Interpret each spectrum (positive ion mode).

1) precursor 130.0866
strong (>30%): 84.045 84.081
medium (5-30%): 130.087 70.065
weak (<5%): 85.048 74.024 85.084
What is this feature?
Composition C6H12NO2+; not identified further. Confidence 1.00. tR 51 s.
Peak assignments: 130.087 precursor; 84.081 C5H10N+ loss of CH2O2; 84.045 C4H6NO+ loss of C2H6O; 74.024 C2H4NO2+ loss of C4H8; 70.065 C4H8N+ loss of C2H4O2

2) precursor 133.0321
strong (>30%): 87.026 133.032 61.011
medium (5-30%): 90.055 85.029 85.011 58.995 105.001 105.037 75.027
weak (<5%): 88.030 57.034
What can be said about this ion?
Likely formula C5H8O2S ([M+H]+, ion C5H9O2S+). Confidence 0.92. tR 51 s.
Structure candidates for C5H8O2S [M+H]+, most likely first: 3-methylsulfanyloxolan-2-one, CSC1CCOC1=O, p=0.42; something else, p=0.58
Peak assignments: 133.032 precursor; 105.037 C4H9OS+ loss of CO; 105.001 C3H5O2S+ loss of C2H4; 87.026 C4H7S+ loss of CH2O2; 85.029 C4H5O2+ loss of CH4S; 85.011 C4H5S+ loss of CH4O2; 75.027 C3H7S+ loss of C2H2O2; 61.011 C2H5S+ loss of C3H4O2; 58.995 C2H3S+ loss of C3H6O2; 57.034 C3H5O+ loss of C2H4OS

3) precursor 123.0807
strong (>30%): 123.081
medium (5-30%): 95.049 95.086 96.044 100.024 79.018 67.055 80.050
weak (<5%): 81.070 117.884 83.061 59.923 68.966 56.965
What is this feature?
Composition C8H11O+; not identified further. Possibly formed in the source. Confidence 0.99. tR 63 s.
Peak assignments: 123.081 precursor; 95.086 C7H11+ loss of CO; 95.049 C6H7O+ loss of C2H4; 81.070 C6H9+ loss of C2H2O; 79.018 C5H3O+ loss of C3H8; 67.055 C5H7+ loss of C3H4O

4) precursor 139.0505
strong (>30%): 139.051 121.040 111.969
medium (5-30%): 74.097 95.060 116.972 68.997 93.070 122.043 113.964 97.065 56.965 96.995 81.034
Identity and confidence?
Likely formula C6H6N2O2 ([M+H]+, ion C6H7N2O2+). Confidence 0.97. tR 64 s.
Structure candidates for C6H6N2O2 [M+H]+, most likely first: Urocanic acid, O=C(O)C=Cc1cnc[nH]1, p=0.27; 2-methanimidoyl-1H-pyrrole-3-carboxylic acid, N=Cc1[nH]ccc1C(=O)O, p=0.04; something else, p=0.69
Peak assignments: 139.051 precursor; 121.040 C6H5N2O+ loss of H2O; 95.060 C5H7N2+ loss of CO2; 81.034 C5H5O+ loss of CH2N2O; 68.997 C3HO2+ loss of C3H6N2

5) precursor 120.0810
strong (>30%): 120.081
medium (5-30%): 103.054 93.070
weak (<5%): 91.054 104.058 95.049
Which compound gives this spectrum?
Composition C8H10N+; not identified further. Confidence 1.00. tR 88 s.
Peak assignments: 120.081 precursor; 103.054 C8H7+ loss of NH3; 93.070 C7H9+ loss of HCN; 91.054 C7H7+ loss of CH3N

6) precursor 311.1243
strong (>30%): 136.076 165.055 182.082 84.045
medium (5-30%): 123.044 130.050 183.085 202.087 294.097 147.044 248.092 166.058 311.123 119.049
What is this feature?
[M+H]+, C14H18N2O6, NC(CCC(O)=NC(Cc1ccc(O)cc1)C(=O)O)C(=O)O, Glutamyltyrosine [level 2]. tR 120 s.
Peak assignments: 311.123 precursor; 294.097 C14H16NO6+ loss of NH3; 248.092 C13H14NO4+ loss of CH5NO2; 202.087 C12H12NO2+; 182.082 C9H12NO3+; 165.055 C9H9O3+ (*C(Cc1ccc(O)cc1)C(=O)O); 147.044 C9H7O2+; 136.076 C8H10NO+ tyrosine immonium; 130.050 C5H8NO3+; 123.044 C7H7O2+; 119.049 C8H7O+; 84.045 C4H6NO+

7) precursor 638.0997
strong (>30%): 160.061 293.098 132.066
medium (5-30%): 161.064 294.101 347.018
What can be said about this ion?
Unknown. tR 136 s.

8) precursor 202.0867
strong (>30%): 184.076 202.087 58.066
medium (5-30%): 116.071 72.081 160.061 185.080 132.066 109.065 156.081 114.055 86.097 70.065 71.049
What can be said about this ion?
Precursor ion composition C12H12NO2+; no structure assigned. tR 162 s.
Peak assignments: 202.087 precursor; 184.076 C12H10NO+ loss of H2O; 156.081 C11H10N+ loss of CH2O2; 114.055 C5H8NO2+ loss of C7H4; 109.065 C7H9O+ loss of C5H3NO; 71.049 C4H7O+; 70.065 C4H8N+

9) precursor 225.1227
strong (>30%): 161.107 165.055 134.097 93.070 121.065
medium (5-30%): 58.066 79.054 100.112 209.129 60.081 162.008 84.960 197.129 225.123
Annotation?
Composition C11H17N2O3+; not identified further. Confidence 0.98. tR 173 s.
Peak assignments: 225.123 precursor; 197.129 C10H17N2O2+ loss of CO; 165.055 C9H9O3+ loss of C2H8N2; 161.107 C10H13N2+ loss of CH2O2 + H2O; 134.097 C9H12N+ loss of C2H5NO3; 121.065 C8H9O+; 100.112 C6H14N+; 93.070 C7H9+; 79.054 C6H7+; 60.081 C3H10N+; 58.066 C3H8N+

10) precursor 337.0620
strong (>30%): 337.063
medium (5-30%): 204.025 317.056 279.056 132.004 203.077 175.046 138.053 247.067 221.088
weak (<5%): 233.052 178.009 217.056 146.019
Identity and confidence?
Unassigned. tR 189 s.

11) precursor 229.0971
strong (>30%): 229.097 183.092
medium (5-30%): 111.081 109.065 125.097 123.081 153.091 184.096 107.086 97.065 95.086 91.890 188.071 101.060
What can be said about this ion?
Composition C13H13N2O2+; not identified further. Confidence 1.00. tR 204 s.
Peak assignments: 229.097 precursor; 188.071 C11H10NO2+ loss of C2H3N; 183.092 C12H11N2+ loss of CH2O2; 109.065 C7H9O+; 101.060 C5H9O2+; 97.065 C6H9O+

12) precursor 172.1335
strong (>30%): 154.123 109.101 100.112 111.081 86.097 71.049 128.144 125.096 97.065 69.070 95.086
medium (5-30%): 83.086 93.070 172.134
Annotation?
Composition C9H18NO2+; not identified further. Confidence 0.97. tR 205 s.
Peak assignments: 172.134 precursor; 154.123 C9H16NO+ loss of H2O; 128.144 C8H18N+ loss of CO2; 125.096 C8H13O+ loss of CH5NO; 111.081 C7H11O+ loss of C2H7NO; 109.101 C8H13+ loss of CH5NO2; 100.112 C6H14N+ loss of C3H4O2; 97.065 C6H9O+ loss of C3H9NO; 95.086 C7H11+ loss of C2H7NO2; 93.070 C7H9+ loss of C2H9NO2; 86.097 C5H12N+ loss of C4H6O2; 83.086 C6H11+ loss of C3H7NO2; 71.049 C4H7O+; 69.070 C5H9+

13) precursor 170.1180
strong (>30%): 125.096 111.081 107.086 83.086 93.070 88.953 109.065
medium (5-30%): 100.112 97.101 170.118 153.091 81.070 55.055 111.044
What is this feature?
Composition C9H16NO2+; not identified further. Confidence 0.94. tR 208 s.
Peak assignments: 170.118 precursor; 153.091 C9H13O2+ loss of NH3; 125.096 C8H13O+ loss of CH3NO; 111.081 C7H11O+ loss of C2H5NO; 111.044 C6H7O2+ loss of C3H9N; 109.065 C7H9O+ loss of C2H7NO; 107.086 C8H11+ loss of CH5NO2; 100.112 C6H14N+ loss of C3H2O2; 97.101 C7H13+ loss of C2H3NO2; 93.070 C7H9+ loss of C2H7NO2; 83.086 C6H11+ loss of C3H5NO2; 81.070 C6H9+ loss of C3H7NO2; 55.055 C4H7+

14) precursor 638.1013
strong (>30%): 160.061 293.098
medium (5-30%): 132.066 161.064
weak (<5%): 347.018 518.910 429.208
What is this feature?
Unassigned. tR 209 s.

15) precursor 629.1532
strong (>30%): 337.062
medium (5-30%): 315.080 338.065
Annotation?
Unassigned. tR 213 s.

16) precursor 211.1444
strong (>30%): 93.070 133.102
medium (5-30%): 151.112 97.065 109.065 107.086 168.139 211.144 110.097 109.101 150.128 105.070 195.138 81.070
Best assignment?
Composition C11H19N2O2+; not identified further. Confidence 0.99. tR 215 s.
Peak assignments: 211.144 precursor; 168.139 C10H18NO+ loss of HNCO; 151.112 C10H15O+ loss of CH4N2O; 150.128 C10H16N+ loss of CH3NO2; 133.102 C10H13+ loss of CH6N2O2; 110.097 C7H12N+; 109.101 C8H13+; 109.065 C7H9O+; 107.086 C8H11+; 105.070 C8H9+; 97.065 C6H9O+; 93.070 C7H9+; 81.070 C6H9+

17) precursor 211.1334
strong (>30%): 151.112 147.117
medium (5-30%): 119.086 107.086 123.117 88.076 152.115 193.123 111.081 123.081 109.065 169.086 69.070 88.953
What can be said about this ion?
Composition C12H19O3+; not identified further. Confidence 1.00. tR 226 s.
Peak assignments: 193.123 C12H17O2+ loss of H2O; 169.086 C9H13O3+ loss of C3H6; 151.112 C10H15O+ loss of C2H4O2; 147.117 C11H15+ loss of CH2O2 + H2O; 123.117 C9H15+ loss of C3H4O3; 123.081 C8H11O+ loss of C4H8O2; 119.086 C9H11+ loss of C3H8O3; 111.081 C7H11O+; 109.065 C7H9O+; 107.086 C8H11+; 69.070 C5H9+

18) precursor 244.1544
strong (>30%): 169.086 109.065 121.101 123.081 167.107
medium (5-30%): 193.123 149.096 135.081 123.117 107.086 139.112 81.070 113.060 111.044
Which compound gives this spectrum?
Composition C12H22NO4+; not identified further. Confidence 1.00. tR 244 s.
Peak assignments: 169.086 C9H13O3+ loss of C3H9NO; 167.107 C10H15O2+ loss of C2H7NO2; 149.096 C10H13O+ loss of C2H9NO3; 139.112 C9H15O+; 135.081 C9H11O+; 123.117 C9H15+; 123.081 C8H11O+; 121.101 C9H13+; 113.060 C6H9O2+; 111.044 C6H7O2+; 109.065 C7H9O+; 107.086 C8H11+; 81.070 C6H9+

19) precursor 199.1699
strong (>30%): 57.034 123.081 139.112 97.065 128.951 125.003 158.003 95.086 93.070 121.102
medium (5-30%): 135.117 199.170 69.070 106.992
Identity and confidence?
Likely formula C12H22O2 ([M+H]+, ion C12H23O2+). Confidence 0.95. tR 249 s.
Peak assignments: 199.170 precursor; 139.112 C9H15O+ loss of C3H8O; 135.117 C10H15+ loss of C2H8O2; 121.102 C9H13+ loss of C3H10O2; 97.065 C6H9O+; 95.086 C7H11+; 93.070 C7H9+; 69.070 C5H9+; 57.034 C3H5O+

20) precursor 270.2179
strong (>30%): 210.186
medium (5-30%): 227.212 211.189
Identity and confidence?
Likely formula C14H27N3O2 ([M+H]+, ion C14H28N3O2+). Confidence 0.90. tR 249 s.
Peak assignments: 227.212 C13H27N2O+ loss of HNCO; 210.186 C13H24NO+ loss of CH4N2O

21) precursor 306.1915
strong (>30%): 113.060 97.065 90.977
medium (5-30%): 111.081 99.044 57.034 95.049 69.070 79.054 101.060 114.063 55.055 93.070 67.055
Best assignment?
Likely formula C14H24O6 ([M+NH4]+, ion C14H28NO6+). Confidence 0.93. tR 272 s.
Peak assignments: 113.060 C6H9O2+; 111.081 C7H11O+; 101.060 C5H9O2+; 99.044 C5H7O2+; 97.065 C6H9O+; 95.049 C6H7O+; 93.070 C7H9+; 79.054 C6H7+; 69.070 C5H9+; 67.055 C5H7+; 57.034 C3H5O+; 55.055 C4H7+

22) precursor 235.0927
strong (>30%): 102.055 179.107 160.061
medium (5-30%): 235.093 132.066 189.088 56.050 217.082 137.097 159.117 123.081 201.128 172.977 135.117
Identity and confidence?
Likely formula C8H14N2O6 ([M+H]+, ion C8H15N2O6+). Confidence 0.98. tR 286 s.
Structure candidates for C8H14N2O6 [M+H]+, most likely first: Ethylenediaminetriacetic acid, O=C(O)CNCCN(CC(=O)O)CC(=O)O, p=0.47; CC(=NCCN(CC(=O)O)CC(=O)O)OO, p=0.03; something else, p=0.50
Peak assignments: 235.093 precursor; 217.082 C8H13N2O5+ loss of H2O; 189.088 C7H13N2O4+ loss of CH2O2; 160.061 C6H10NO4+ loss of C2H5NO2; 132.066 C5H10NO3+; 102.055 C4H8NO2+; 56.050 C3H6N+

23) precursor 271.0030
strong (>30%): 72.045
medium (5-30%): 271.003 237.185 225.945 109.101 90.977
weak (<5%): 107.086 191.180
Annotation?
Likely formula C10H10N2OS3 ([M+H]+, ion C10H11N2OS3+). Class: Benzothiazoles. Confidence 0.90. tR 338 s.
Structure candidates for C10H10N2OS3 [M+H]+, most likely first: CN(C)C(=O)SSc1nc2ccccc2s1 (in silico), p=0.20; something else, p=0.80
Peak assignments: 271.003 precursor; 107.086 C8H11+; 72.045 C3H6NO+

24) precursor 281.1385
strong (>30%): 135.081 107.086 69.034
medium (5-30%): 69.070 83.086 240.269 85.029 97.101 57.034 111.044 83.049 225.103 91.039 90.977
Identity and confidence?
Composition C15H21O5+; not identified further. Confidence 1.00. tR 346 s.
Structure candidates for C15H22O6 [M+H-H2O]+, most likely first: Cc1ccc(C2OC(CO)C(O)C(C(O)CO)O2)cc1C, p=0.27; Cc1ccc(C2OCC(O)C(C(O)C(O)CO)O2)cc1C, p=0.09; Cc1ccc(C2OCC(O)C(C(O)C(O)CO)O2)c(C)c1, p=0.07; something else, p=0.57
Peak assignments: 135.081 C9H11O+; 111.044 C6H7O2+; 107.086 C8H11+; 97.101 C7H13+; 91.039 C3H7O3+; 85.029 C4H5O2+; 83.086 C6H11+; 83.049 C5H7O+; 69.070 C5H9+; 69.034 C4H5O+; 57.034 C3H5O+

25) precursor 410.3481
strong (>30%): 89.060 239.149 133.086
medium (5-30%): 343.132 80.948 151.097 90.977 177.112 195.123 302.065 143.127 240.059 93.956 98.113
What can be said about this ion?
Likely formula C21H44O6 ([M+NH4]+, ion C21H48NO6+). Confidence 0.97. tR 399 s.
Structure candidates for C21H44O6 [M+NH4]+, most likely first: 2-[2-[2-[2-(2-undecoxyethoxy)ethoxy]ethoxy]ethoxy]ethanol, CCCCCCCCCCCOCCOCCOCCOCCOCCO, p=0.43; CCCCCCCCCC(C)OCCOCCOCCOCCOCCO, p=0.19; CCCCCCCCC(CC)OCCOCCOCCOCCOCCO, p=0.06; something else, p=0.32
Peak assignments: 239.149 C10H23O6+; 195.123 C8H19O5+; 151.097 C6H15O4+

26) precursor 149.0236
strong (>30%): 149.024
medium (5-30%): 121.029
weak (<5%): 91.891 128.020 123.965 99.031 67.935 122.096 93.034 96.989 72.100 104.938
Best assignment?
Composition C8H5O3+; not identified further. Possibly formed in the source. Confidence 1.00. tR 407 s.
Peak assignments: 149.024 precursor; 121.029 C7H5O2+ loss of CO; 93.034 C6H5O+ loss of C2O2

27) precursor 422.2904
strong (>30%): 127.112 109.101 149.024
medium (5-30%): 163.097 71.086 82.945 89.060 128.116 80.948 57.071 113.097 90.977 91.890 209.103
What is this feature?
Composition C24H40NO5+; not identified further. Confidence 0.94. tR 448 s.
Structure candidates for C24H36O5 [M+NH4]+, most likely first: CCCCC(CC)COC(=O)c1ccccc1C(=O)OCC(CC)CCC(C)=O (in silico), p=0.11; something else, p=0.89
Peak assignments: 163.097 C7H15O4+; 149.024 C8H5O3+; 127.112 C8H15O+; 113.097 C7H13O+; 109.101 C8H13+; 71.086 C5H11+; 57.071 C4H9+

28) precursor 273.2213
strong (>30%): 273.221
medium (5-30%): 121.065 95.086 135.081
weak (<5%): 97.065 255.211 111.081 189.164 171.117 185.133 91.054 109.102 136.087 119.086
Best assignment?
Composition C19H29O+; not identified further. Confidence 0.98. tR 463 s.
Structure candidates for C19H28O [M+H]+, most likely first: CC12CCC3C(CCC4CCCCC43C)C1=CC(=O)C2 (in silico), p=0.05; CC12CCCC1C1CCC3CC=CC(=O)C3(C)C1CC2, p=0.05; something else, p=0.90
Peak assignments: 273.221 precursor; 255.211 C19H27+ loss of H2O; 189.164 C14H21+ loss of C5H8O; 185.133 C14H17+ loss of C5H12O; 171.117 C13H15+; 135.081 C9H11O+; 121.065 C8H9O+; 119.086 C9H11+; 111.081 C7H11O+; 109.102 C8H13+; 97.065 C6H9O+; 95.086 C7H11+; 91.054 C7H7+

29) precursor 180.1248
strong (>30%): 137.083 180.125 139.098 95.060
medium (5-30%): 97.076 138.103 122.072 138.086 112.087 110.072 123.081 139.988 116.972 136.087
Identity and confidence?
Composition C8H14N5+; not identified further. Confidence 0.99. tR 467 s.
Peak assignments: 180.125 precursor; 139.098 C6H11N4+ loss of C2H3N; 138.103 C7H12N3+ loss of CH2N2; 137.083 C6H9N4+ loss of C2H5N; 136.087 C7H10N3+ loss of CH4N2; 122.072 C6H8N3+ loss of C2H6N2; 112.087 C5H10N3+ loss of C3H4N2; 110.072 C5H8N3+ loss of C3H6N2; 97.076 C5H9N2+ loss of C3H5N3; 95.060 C5H7N2+ loss of C3H7N3

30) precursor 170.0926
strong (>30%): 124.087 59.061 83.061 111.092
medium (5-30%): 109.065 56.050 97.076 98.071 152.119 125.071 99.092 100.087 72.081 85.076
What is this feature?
Likely formula C7H11N3O2 ([M+H]+, ion C7H12N3O2+). Confidence 0.79. tR 496 s.
Structure candidates, most likely first: 1-Methyl-L-histidine, Cn1cnc(CC(N)C(=O)O)c1 as [M+H]+, p=0.06; 3-methylhistidine, C[n+]1c[nH]cc1CC(N)C(=O)O as [M+H]+, p=0.06; 2-(1H-imidazol-5-ylmethylamino)propanoic acid, CC(NCc1cnc[nH]1)C(=O)O as [M+H]+, p=0.04; something else, p=0.84
Peak assignments: 125.071 C6H9N2O+ loss of CH3NO; 124.087 C6H10N3+ loss of CH2O2; 111.092 C6H11N2+ loss of CHNO2; 100.087 C4H10N3+ loss of C3H2O2; 99.092 C5H11N2+ loss of C2HNO2; 98.071 C4H8N3+ loss of C3H4O2; 97.076 C5H9N2+ loss of C2H3NO2; 85.076 C4H9N2+ loss of C3H3NO2; 83.061 C4H7N2+ loss of C3H5NO2; 72.081 C4H10N+ loss of C3H2N2O2; 59.061 C2H7N2+; 56.050 C3H6N+

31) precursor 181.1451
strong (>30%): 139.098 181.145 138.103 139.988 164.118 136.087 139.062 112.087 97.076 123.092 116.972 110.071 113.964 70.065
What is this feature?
Composition C9H17N4+; not identified further. Confidence 0.98. tR 498 s.
Peak assignments: 181.145 precursor; 164.118 C9H14N3+ loss of NH3; 139.098 C6H11N4+ loss of C3H6; 138.103 C7H12N3+ loss of C2H5N; 136.087 C7H10N3+ loss of C2H7N; 123.092 C7H11N2+ loss of C2H6N2; 112.087 C5H10N3+ loss of C4H7N; 110.071 C5H8N3+ loss of C4H9N; 97.076 C5H9N2+ loss of C4H8N2; 70.065 C4H8N+

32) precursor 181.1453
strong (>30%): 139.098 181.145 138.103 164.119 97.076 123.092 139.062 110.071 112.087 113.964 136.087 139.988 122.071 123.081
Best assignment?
Composition C9H17N4+; not identified further. Confidence 0.98. tR 530 s.
Peak assignments: 181.145 precursor; 164.119 C9H14N3+ loss of NH3; 139.098 C6H11N4+ loss of C3H6; 138.103 C7H12N3+ loss of C2H5N; 136.087 C7H10N3+ loss of C2H7N; 123.092 C7H11N2+ loss of C2H6N2; 122.071 C6H8N3+ loss of C3H9N; 112.087 C5H10N3+ loss of C4H7N; 110.071 C5H8N3+ loss of C4H9N; 97.076 C5H9N2+ loss of C4H8N2

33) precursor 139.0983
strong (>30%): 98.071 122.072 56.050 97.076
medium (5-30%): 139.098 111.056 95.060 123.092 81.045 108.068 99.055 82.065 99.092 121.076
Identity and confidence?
Composition C6H11N4+; not identified further. Confidence 1.00. tR 563 s.
Peak assignments: 139.098 precursor; 122.072 C6H8N3+ loss of NH3; 99.092 C5H11N2+ loss of CN2; 98.071 C4H8N3+ loss of C2H3N; 97.076 C5H9N2+ loss of CH2N2; 95.060 C5H7N2+ loss of CH4N2; 82.065 C5H8N+ loss of CH3N3; 81.045 C4H5N2+ loss of C2H6N2; 56.050 C3H6N+ loss of C3H5N3

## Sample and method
Sample origin: Rattus norvegicus
Instrument: Q Exactive
Sample metadata: sex: male
Study: Nicotine Feeding Response Metabolomics
MassIVE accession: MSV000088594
